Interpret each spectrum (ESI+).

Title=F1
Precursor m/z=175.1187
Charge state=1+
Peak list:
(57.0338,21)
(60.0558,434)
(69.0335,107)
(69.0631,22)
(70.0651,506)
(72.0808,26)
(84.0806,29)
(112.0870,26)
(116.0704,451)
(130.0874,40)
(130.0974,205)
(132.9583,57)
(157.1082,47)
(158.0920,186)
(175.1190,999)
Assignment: [M+H]+, C6H14N4O2, N=C(N)NCCCC(N)C(=O)O, Arginine [level 2]. Class: Organic acids and derivatives > Carboxylic acids and derivatives. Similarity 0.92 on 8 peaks. tR 117 s.
Assigned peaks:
175.1190 = C6H15N4O2+ precursor
158.0920 = C6H12N3O2+
157.1082 = C6H13N4O+
130.0974 = C5H12N3O+
116.0704 = C5H10NO2+ (*CCCC(N)C(=O)O)
112.0870 = C5H10N3+
72.0808 = C4H10N+
70.0651 = C4H8N+

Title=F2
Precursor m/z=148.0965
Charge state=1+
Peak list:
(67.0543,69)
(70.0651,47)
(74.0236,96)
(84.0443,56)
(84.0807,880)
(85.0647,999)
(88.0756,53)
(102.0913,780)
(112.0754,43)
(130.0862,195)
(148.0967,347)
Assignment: The ion is C6H14NO3+. Class: Carboxylic acids and derivatives. Confidence 1.00. tR 118 s.
Assigned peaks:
148.0967 = C6H14NO3+ precursor
130.0862 = C6H12NO2+
112.0754 = C6H10NO+
102.0913 = C5H12NO+
88.0756 = C4H10NO+
85.0647 = C5H9O+
84.0807 = C5H10N+
84.0443 = C4H6NO+
74.0236 = C2H4NO2+
70.0651 = C4H8N+
67.0543 = C5H7+

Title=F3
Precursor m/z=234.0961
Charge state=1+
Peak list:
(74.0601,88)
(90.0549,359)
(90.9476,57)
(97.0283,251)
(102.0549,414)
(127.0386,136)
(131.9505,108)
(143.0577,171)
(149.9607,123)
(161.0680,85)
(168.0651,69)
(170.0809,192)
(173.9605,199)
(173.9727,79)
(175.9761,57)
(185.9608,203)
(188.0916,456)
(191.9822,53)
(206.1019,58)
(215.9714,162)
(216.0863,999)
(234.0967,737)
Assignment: The ion is C9H16NO6+. Class: Carboxylic acids and derivatives. Confidence 1.00. tR 99 s.
Assigned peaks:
234.0967 = C9H16NO6+ precursor
216.0863 = C9H14NO5+
206.1019 = C8H16NO5+
188.0916 = C8H14NO4+
170.0809 = C8H12NO3+
168.0651 = C8H10NO3+
127.0386 = C6H7O3+
102.0549 = C4H8NO2+
97.0283 = C5H5O2+
90.0549 = C3H8NO2+
74.0601 = C3H8NO+

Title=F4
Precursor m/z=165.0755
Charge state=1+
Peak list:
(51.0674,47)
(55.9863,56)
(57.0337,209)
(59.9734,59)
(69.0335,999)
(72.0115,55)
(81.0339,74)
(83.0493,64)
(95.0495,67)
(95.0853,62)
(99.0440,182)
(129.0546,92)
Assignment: C6H13O5+; most likely C6H12O5 as [M+H]+. No structure assigned. Class: Organooxygen compounds. Confidence 0.92. tR 120 s.
Assigned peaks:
129.0546 = C6H9O3+
99.0440 = C5H7O2+
83.0493 = C5H7O+
81.0339 = C5H5O+
69.0335 = C4H5O+
57.0337 = C3H5O+
Ranked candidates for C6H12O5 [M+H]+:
2-[(1R)-1,2-dihydroxyethyl]oxolane-3,4-diol, OCC(O)C1OCC(O)C1O: 10%
Arabino-2-deoxyhexose, OCC1OC(O)CC(O)C1O: 10%
2,4-bis(hydroxymethyl)-1,3-dioxan-5-ol, OCC1OCC(O)C(CO)O1: 4%
other: 76%

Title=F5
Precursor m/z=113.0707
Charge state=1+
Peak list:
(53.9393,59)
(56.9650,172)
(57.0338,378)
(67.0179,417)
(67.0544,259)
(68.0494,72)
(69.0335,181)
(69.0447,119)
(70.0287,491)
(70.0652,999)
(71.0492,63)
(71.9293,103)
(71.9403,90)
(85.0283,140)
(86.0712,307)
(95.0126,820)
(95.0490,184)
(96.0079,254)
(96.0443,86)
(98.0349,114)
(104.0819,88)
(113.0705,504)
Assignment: The ion is C5H9N2O+. Confidence 0.99. tR 106 s.
Assigned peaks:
113.0705 = C5H9N2O+ precursor
96.0443 = C5H6NO+
71.0492 = C4H7O+
70.0652 = C4H8N+
70.0287 = C3H4NO+
69.0447 = C3H5N2+
69.0335 = C4H5O+
68.0494 = C4H6N+
67.0179 = C4H3O+
57.0338 = C3H5O+
Ranked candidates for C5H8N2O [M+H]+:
4,5-dimethyl-1,5-dihydroimidazol-2-one, CC1=NC(=O)NC1C: 28%
4-methyl-5,6-dihydro-1H-pyrimidin-2-one, CC1=NC(=O)NCC1: 11%
2,4-dimethyl-1,2-dihydroimidazol-5-one, CC1=NC(C)NC1=O: 8%
2-methyl-2,3-dihydro-1H-pyrimidin-4-one, CC1NC=CC(=O)N1: 6%
other: 47%

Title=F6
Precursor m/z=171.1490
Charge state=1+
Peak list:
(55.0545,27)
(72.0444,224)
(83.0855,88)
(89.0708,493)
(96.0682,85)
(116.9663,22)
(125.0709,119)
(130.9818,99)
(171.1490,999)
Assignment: C9H19N2O+; most likely C9H18N2O as [M+H]+. No structure assigned. Confidence 0.92. tR 125 s.
Assigned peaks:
171.1490 = C9H19N2O+ precursor
89.0708 = C3H9N2O+
83.0855 = C6H11+
72.0444 = C3H6NO+
55.0545 = C4H7+
Ranked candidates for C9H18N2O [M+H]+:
3-Cyclohexyl-1,1-dimethylurea, CN(C)C(=O)NC1CCCCC1: 27%
N,N,4,4,6-pentamethyl-5,6-dihydro-1,3-oxazin-2-amine, CC1CC(C)(C)N=C(N(C)C)O1: 4%
other: 69%

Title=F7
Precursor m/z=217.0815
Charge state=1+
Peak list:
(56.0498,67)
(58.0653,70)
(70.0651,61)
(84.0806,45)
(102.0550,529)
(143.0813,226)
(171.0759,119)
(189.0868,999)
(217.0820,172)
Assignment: C8H13N2O5+; most likely C8H12N2O5 as [M+H]+. No structure assigned. Confidence 0.88. tR 119 s.
Assigned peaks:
217.0820 = C8H13N2O5+ precursor
189.0868 = C7H13N2O4+
171.0759 = C7H11N2O3+
143.0813 = C6H11N2O2+
102.0550 = C4H8NO2+
84.0806 = C5H10N+
70.0651 = C4H8N+
58.0653 = C3H8N+
56.0498 = C3H6N+
Ranked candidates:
2-[4-(carboxymethyl)-3-oxopiperazin-1-yl]acetic acid, O=C(O)CN1CCN(CC(=O)O)C(=O)C1 as [M+H]+: 19%
Ethylenediaminetriacetic acid, O=C(O)CNCCN(CC(=O)O)CC(=O)O as [M+H-H2O]+: 13%
CC(C(=O)O)N1CC(C(=O)O)NCC1=O as [M+H]+ (in silico): 3%
other: 65%

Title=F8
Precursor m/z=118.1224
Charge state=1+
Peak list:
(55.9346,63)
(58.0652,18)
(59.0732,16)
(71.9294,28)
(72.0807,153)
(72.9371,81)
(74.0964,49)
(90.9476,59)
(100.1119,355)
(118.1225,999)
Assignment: The ion is C6H16NO+. Confidence 1.00. tR 152 s.
Assigned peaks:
118.1225 = C6H16NO+ precursor
100.1119 = C6H14N+
74.0964 = C4H12N+
72.0807 = C4H10N+
58.0652 = C3H8N+
Ranked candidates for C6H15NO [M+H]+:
N,N-Diethylethanolamine, CCN(CC)CCO: 33%
other: 67%

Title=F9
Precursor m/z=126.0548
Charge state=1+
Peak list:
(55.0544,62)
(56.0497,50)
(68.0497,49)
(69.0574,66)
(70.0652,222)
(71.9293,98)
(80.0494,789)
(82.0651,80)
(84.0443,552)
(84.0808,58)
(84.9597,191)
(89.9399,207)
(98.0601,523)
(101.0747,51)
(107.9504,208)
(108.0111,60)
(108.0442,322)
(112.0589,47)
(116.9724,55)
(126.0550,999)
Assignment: The ion is C6H8NO2+. Possibly formed in the source. Confidence 0.95. tR 114 s.
Assigned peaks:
126.0550 = C6H8NO2+ precursor
108.0442 = C6H6NO+
98.0601 = C5H8NO+
84.0443 = C4H6NO+
82.0651 = C5H8N+
80.0494 = C5H6N+
70.0652 = C4H8N+
68.0497 = C4H6N+
56.0497 = C3H6N+
55.0544 = C4H7+

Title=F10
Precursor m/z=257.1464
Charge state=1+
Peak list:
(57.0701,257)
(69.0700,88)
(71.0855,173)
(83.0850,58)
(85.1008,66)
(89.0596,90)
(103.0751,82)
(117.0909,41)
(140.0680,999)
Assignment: The ion is C10H22N2NaO4+. This ion alone may not settle the call. Confidence 0.96. tR 156 s.
Assigned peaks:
140.0680 = C5H11NNaO2+
117.0909 = C6H13O2+
103.0751 = C5H11O2+
89.0596 = C4H9O2+
85.1008 = C6H13+
83.0850 = C6H11+
71.0855 = C5H11+
69.0700 = C5H9+
57.0701 = C4H9+

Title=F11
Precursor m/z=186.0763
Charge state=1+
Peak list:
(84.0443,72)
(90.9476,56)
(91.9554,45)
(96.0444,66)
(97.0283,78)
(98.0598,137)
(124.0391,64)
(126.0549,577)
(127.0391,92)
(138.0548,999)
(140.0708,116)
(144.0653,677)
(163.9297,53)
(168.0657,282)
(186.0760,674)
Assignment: The ion is C8H12NO4+. Class: Organooxygen compounds. Confidence 1.00. tR 113 s.
Assigned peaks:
186.0760 = C8H12NO4+ precursor
168.0657 = C8H10NO3+
144.0653 = C6H10NO3+
140.0708 = C7H10NO2+
138.0548 = C7H8NO2+
127.0391 = C6H7O3+
126.0549 = C6H8NO2+
124.0391 = C6H6NO2+
98.0598 = C5H8NO+
97.0283 = C5H5O2+
96.0444 = C5H6NO+
84.0443 = C4H6NO+
Ranked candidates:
N-acetylglucosamine, CC(=O)NC1C(O)OC(CO)C(O)C1O as [M+H-2H2O]+: 30%
N-Acetyl-D-Mannosamine, CC(=O)NC(C=O)C(O)C(O)C(O)CO as [M+H-2H2O]+: 13%
CC(=O)NC1C2OCC(O2)C(O)C1O as [M+H-H2O]+: 9%
2-Acetamidoglucal, CC(=O)NC1=COC(CO)C(O)C1O as [M+H-H2O]+: 8%
CC(=O)NC1=CC(O)C(CO)OC1O as [M+H-H2O]+: 6%
other: 34%

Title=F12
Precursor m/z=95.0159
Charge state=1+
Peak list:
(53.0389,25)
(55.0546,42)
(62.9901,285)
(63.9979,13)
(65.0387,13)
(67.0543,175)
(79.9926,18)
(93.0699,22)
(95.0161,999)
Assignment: The ion is C2H7O2S+. Confidence 0.94. tR 151 s.
Assigned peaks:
95.0161 = C2H7O2S+ precursor
62.9901 = CH3OS+

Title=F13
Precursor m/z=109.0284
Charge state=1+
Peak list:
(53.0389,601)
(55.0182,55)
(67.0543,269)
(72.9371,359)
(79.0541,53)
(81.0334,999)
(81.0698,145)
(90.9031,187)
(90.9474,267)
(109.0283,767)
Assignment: The ion is C6H5O2+. Confidence 0.96. tR 120 s.
Assigned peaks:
109.0283 = C6H5O2+ precursor
81.0334 = C5H5O+
55.0182 = C3H3O+
53.0389 = C4H5+
Ranked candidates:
1,4-benzoquinone, O=C1C=CC(=O)C=C1 as [M+H]+: 27%
1,2-Benzoquinone, O=C1C=CC=CC1=O as [M+H]+: 16%
Pyrogallol, Oc1cccc(O)c1O as [M+H-H2O]+: 4%
Hydroxyquinol, Oc1ccc(O)c(O)c1 as [M+H-H2O]+: 4%
other: 49%

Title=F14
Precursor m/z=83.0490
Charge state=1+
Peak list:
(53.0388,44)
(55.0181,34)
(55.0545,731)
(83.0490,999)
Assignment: The ion is C5H7O+. Confidence 1.00. tR 145 s.
Assigned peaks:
83.0490 = C5H7O+ precursor
55.0545 = C4H7+
55.0181 = C3H3O+
53.0388 = C4H5+

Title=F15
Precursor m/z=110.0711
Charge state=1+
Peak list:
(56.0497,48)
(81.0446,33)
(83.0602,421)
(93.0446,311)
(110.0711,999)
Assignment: C5H8N3+; most likely C5H7N3 as [M+H]+. No structure assigned. Confidence 0.91. tR 92 s.
Assigned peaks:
110.0711 = C5H8N3+ precursor
93.0446 = C5H5N2+
83.0602 = C4H7N2+
81.0446 = C4H5N2+
56.0497 = C3H6N+
Ranked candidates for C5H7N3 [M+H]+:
2-(1H-imidazol-5-yl)ethenamine, NC=Cc1cnc[nH]1: 7%
3,4-diaminopyridine, N=c1cc[nH]cc1N: 4%
other: 89%

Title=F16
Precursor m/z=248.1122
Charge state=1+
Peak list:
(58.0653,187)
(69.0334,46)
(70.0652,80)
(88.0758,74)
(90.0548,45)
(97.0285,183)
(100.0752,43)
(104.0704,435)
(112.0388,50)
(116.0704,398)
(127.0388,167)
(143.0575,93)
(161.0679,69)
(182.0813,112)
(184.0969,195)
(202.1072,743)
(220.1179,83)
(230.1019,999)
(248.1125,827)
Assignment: The ion is C10H18NO6+. Class: Carboxylic acids and derivatives. Confidence 0.99. tR 119 s.
Assigned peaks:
248.1125 = C10H18NO6+ precursor
230.1019 = C10H16NO5+
220.1179 = C9H18NO5+
202.1072 = C9H16NO4+
184.0969 = C9H14NO3+
182.0813 = C9H12NO3+
127.0388 = C6H7O3+
116.0704 = C5H10NO2+
112.0388 = C5H6NO2+
104.0704 = C4H10NO2+
100.0752 = C5H10NO+
97.0285 = C5H5O2+
90.0548 = C3H8NO2+
88.0758 = C4H10NO+
70.0652 = C4H8N+
69.0334 = C4H5O+
58.0653 = C3H8N+
Ranked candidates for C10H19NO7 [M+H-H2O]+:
CCC(NCC(=O)C(O)C(O)C(O)CO)C(=O)O: 22%
CC(C)(NCC(=O)C(O)C(O)C(O)CO)C(=O)O (in silico): 5%
CCC(NCC1(O)OC(CO)C(O)C1O)C(=O)O (in silico): 4%
other: 69%

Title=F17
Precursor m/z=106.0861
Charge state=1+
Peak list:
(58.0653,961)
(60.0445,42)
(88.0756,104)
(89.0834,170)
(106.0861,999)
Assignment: C4H12NO2+; most likely C4H11NO2 as [M+H]+. No structure assigned. Confidence 0.92. tR 104 s.
Assigned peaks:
106.0861 = C4H12NO2+ precursor
88.0756 = C4H10NO+
60.0445 = C2H6NO+
58.0653 = C3H8N+
Ranked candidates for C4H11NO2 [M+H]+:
2-hydroxy-N,N-dimethylethanamine oxide, C[N+](C)([O-])CCO: 49%
other: 51%

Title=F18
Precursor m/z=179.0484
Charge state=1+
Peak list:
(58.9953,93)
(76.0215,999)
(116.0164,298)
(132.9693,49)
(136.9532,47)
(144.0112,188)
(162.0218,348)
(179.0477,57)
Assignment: Level 3: C5H10N2O3S | [M+H]+ | Cys-gly or isomer | NC(CS)C(O)=NCC(=O)O. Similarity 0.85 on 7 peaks. tR 117 s.
Assigned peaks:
179.0477 = C5H11N2O3S+ precursor
162.0218 = C5H8NO3S+
144.0112 = C5H6NO2S+
116.0164 = C4H6NOS+
76.0215 = C2H6NS+
58.9953 = C2H3S+

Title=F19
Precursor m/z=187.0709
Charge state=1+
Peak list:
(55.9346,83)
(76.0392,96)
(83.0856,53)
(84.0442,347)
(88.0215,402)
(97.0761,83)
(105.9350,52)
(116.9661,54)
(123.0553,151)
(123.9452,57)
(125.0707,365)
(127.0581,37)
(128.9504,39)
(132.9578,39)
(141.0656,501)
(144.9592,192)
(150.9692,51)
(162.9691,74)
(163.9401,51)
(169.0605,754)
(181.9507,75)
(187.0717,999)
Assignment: C7H11N2O4+; most likely C7H10N2O4 as [M+H]+. No structure assigned. Confidence 0.91. tR 110 s.
Assigned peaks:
187.0717 = C7H11N2O4+ precursor
169.0605 = C7H9N2O3+
141.0656 = C6H9N2O2+
125.0707 = C6H9N2O+
123.0553 = C6H7N2O+
97.0761 = C5H9N2+
84.0442 = C4H6NO+
83.0856 = C6H11+
76.0392 = C2H6NO2+
Ranked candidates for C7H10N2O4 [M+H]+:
2,3-dihydroxy-3-(1-methylimidazol-4-yl)propanoic acid, Cn1cnc(C(O)C(O)C(=O)O)c1: 7%
Pyroglutamylglycine, O=C(O)CNC(=O)C1CCC(O)=N1: 4%
other: 89%

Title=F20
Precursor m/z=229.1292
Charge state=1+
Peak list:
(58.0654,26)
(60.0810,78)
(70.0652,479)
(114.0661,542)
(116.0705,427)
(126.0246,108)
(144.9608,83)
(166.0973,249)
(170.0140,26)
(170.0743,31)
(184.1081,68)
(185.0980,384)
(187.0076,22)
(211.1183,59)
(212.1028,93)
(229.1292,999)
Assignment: C9H16N4O3, [M+H]+: N(delta)-(5-Methyl-4-oxo-2-imidazolin-2-yl)ornithine or an isomer (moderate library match). CC1N=C(NCCCC(N)C(=O)O)NC1=O Could also be Cc1[nH]c(NCCCC(N)C(=O)O)nc1O. Belongs to Organic acids and derivatives > Carboxylic acids and derivatives. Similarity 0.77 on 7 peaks. tR 119 s.
Assigned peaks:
229.1292 = C9H17N4O3+ precursor
212.1028 = C9H14N3O3+
211.1183 = C9H15N4O2+
184.1081 = C8H14N3O2+
166.0973 = C8H12N3O+
116.0705 = C5H10NO2+
114.0661 = C4H8N3O+
70.0652 = C4H8N+

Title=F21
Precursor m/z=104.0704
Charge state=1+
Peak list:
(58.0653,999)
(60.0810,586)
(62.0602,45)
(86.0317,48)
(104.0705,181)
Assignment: C4H10NO2+; most likely C4H9NO2 as [M+H]+. No structure assigned. Confidence 0.87. tR 103 s.
Assigned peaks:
104.0705 = C4H10NO2+ precursor
62.0602 = C2H8NO+
60.0810 = C3H10N+
58.0653 = C3H8N+

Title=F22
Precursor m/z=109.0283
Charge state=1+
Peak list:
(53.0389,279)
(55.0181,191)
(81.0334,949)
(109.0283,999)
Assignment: The ion is C6H5O2+. Confidence 1.00. tR 95 s.
Assigned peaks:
109.0283 = C6H5O2+ precursor
81.0334 = C5H5O+
55.0181 = C3H3O+
53.0389 = C4H5+

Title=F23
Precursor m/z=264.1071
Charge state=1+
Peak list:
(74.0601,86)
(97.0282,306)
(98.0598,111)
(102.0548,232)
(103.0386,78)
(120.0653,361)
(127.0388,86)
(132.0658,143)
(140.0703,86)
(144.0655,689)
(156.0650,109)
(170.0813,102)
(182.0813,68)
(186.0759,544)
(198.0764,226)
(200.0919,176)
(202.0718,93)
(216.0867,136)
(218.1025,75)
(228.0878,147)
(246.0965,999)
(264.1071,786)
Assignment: The ion is C10H18NO7+. Confidence 0.98. tR 106 s.
Assigned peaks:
264.1071 = C10H18NO7+ precursor
246.0965 = C10H16NO6+
218.1025 = C9H16NO5+
216.0867 = C9H14NO5+
200.0919 = C9H14NO4+
198.0764 = C9H12NO4+
186.0759 = C8H12NO4+
182.0813 = C9H12NO3+
170.0813 = C8H12NO3+
156.0650 = C7H10NO3+
144.0655 = C6H10NO3+
140.0703 = C7H10NO2+
132.0658 = C5H10NO3+
127.0388 = C6H7O3+
120.0653 = C4H10NO3+
103.0386 = C4H7O3+
102.0548 = C4H8NO2+
98.0598 = C5H8NO+
97.0282 = C5H5O2+
74.0601 = C3H8NO+

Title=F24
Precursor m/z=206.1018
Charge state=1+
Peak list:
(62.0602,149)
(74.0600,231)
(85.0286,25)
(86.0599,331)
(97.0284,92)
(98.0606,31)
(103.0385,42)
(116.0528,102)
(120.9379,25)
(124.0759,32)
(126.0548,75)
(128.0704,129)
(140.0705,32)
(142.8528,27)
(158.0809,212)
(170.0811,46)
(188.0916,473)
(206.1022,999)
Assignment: The ion is C8H16NO5+. Class: Organooxygen compounds. Confidence 0.99. tR 95 s.
Assigned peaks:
206.1022 = C8H16NO5+ precursor
188.0916 = C8H14NO4+
170.0811 = C8H12NO3+
158.0809 = C7H12NO3+
140.0705 = C7H10NO2+
128.0704 = C6H10NO2+
126.0548 = C6H8NO2+
124.0759 = C7H10NO+
103.0385 = C4H7O3+
98.0606 = C5H8NO+
97.0284 = C5H5O2+
86.0599 = C4H8NO+
85.0286 = C4H5O2+
74.0600 = C3H8NO+
62.0602 = C2H8NO+

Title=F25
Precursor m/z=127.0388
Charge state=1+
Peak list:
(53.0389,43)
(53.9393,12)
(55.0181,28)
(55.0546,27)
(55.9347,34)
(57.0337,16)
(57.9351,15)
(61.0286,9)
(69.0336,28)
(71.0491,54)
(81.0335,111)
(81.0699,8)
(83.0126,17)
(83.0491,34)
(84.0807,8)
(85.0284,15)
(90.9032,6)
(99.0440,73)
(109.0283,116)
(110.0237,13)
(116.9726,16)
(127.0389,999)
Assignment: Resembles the [M+H]+ spectrum of patulin (O=C1C=C2C(=CCOC2O)O1, m/z 155.0339); the precursor differs by -CO. Formula C6H6O3, [M+H]+. The link is tentative. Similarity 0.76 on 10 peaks. tR 120 s.
Assigned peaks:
127.0389 = C6H7O3+ precursor
109.0283 = C6H5O2+
99.0440 = C5H7O2+
85.0284 = C4H5O2+
83.0491 = C5H7O+
83.0126 = C4H3O2+
81.0335 = C5H5O+
71.0491 = C4H7O+
57.0337 = C3H5O+
55.0546 = C4H7+
55.0181 = C3H3O+
53.0389 = C4H5+

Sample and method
Organism: Homo sapiens
Material: plasma (reference material SRM 1950)
Method: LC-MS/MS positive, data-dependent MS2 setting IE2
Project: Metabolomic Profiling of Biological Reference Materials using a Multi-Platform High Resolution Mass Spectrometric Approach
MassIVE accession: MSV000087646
